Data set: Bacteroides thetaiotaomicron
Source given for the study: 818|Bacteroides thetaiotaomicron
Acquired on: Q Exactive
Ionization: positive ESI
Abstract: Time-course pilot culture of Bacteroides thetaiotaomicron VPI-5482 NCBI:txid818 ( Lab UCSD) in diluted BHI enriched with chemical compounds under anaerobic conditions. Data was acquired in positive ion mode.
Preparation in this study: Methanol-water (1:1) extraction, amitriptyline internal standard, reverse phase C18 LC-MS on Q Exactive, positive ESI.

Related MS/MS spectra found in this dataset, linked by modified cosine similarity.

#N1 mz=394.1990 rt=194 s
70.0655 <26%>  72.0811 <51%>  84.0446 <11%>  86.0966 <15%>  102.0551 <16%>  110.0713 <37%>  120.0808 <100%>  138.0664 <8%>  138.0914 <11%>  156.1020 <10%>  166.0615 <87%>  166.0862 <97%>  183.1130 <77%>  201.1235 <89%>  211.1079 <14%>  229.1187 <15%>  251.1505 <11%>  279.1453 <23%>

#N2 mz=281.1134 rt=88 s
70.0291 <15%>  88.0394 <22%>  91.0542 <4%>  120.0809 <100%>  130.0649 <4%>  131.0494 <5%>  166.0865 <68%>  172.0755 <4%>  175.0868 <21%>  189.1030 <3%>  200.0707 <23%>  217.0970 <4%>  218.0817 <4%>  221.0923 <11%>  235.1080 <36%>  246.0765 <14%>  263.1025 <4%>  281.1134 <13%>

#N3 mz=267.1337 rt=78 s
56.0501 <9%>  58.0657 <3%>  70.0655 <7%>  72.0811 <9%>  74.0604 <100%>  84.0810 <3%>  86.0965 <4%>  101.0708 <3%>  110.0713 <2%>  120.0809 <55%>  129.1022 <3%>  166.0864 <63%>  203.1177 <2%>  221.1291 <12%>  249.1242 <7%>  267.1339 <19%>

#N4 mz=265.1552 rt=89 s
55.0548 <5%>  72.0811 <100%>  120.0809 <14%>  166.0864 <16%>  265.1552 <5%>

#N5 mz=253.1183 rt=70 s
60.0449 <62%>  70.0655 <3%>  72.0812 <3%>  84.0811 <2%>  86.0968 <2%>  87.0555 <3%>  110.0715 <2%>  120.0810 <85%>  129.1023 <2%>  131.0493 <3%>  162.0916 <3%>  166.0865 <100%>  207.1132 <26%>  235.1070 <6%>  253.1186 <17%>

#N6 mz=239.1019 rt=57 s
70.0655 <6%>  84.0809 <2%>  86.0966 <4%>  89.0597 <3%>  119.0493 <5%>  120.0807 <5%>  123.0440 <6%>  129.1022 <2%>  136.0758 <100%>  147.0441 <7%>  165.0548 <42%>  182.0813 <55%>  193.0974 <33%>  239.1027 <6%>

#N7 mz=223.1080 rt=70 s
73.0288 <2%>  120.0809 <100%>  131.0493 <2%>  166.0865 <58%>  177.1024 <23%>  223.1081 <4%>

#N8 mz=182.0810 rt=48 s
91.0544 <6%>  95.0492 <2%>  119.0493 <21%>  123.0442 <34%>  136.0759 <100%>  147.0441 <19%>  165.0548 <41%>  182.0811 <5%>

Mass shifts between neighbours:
N5 to N3: +14.0154, +CH2
N4 to N3: +1.9785, +O -CH2
N3 to N1: +127.0653, +C6H9NO2
N7 to N5: +30.0103, +CH2O
N5 to N2: +27.9950, +CO
N7 to N6: +15.9939, +O
N8 to N6: +57.0210, +C2H3NO

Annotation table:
N3: [M+H]+, C13H18N2O4, C(=O)(NC(Cc1ccccc1)C(=O)O)C(N)C(C)O, H-Thr-Phe-OH [level 2]. Class: Organic acids and derivatives > Carboxylic acids and derivatives.
N5: C12H16N2O4, seen as [M+H]+. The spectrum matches Ser-phe, NC(CO)C(=O)NC(Cc1ccccc1)C(=O)O (MSI level 2).
N4: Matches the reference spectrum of Valylphenylalanine. Formula C14H20N2O3, ion [M+H]+, structure CC(C)C(N)C(=O)NC(Cc1ccccc1)C(=O)O.
N1: Level 3: C19H27N3O6 | [M+H]+ | Glu-Val-Phe or isomer | CC(C)C(NC(=O)C(N)CCC(=O)O)C(=O)NC(Cc1ccccc1)C(=O)O. (Polypeptides)
N7: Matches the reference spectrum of Glycyl-L-phenylalanine. Formula C11H14N2O3, ion [M+H]+, structure NCC(=O)NC(Cc1ccccc1)C(=O)O.
N2: C13H16N2O5, seen as [M+H]+. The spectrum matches Asp-Phe, NC(CC(=O)O)C(O)=NC(Cc1ccccc1)C(=O)O (MSI level 2).
N6: Neutral losses: CH2O2 (formic acid (or H2O + CO)) to 193.0974. Characteristic ions: 136.0758 tyrosine immonium. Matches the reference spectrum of Gly-Tyr. Formula C11H14N2O4, ion [M+H]+, structure NCC(O)=NC(Cc1ccc(O)cc1)C(=O)O. (Organic acids and derivatives > Carboxylic acids and derivatives)
N8: Peaks explained: 165.0548 C9H9O3+, 136.0759 C8H10NO+, 123.0442 C7H7O2+. [M+H]+, C9H11NO3, NC(Cc1ccc(O)cc1)C(=O)O, Tyrosine [level 2] A positional isomer or stereoisomer could give the same spectrum. Class: Organic acids and derivatives > Carboxylic acids and derivatives.
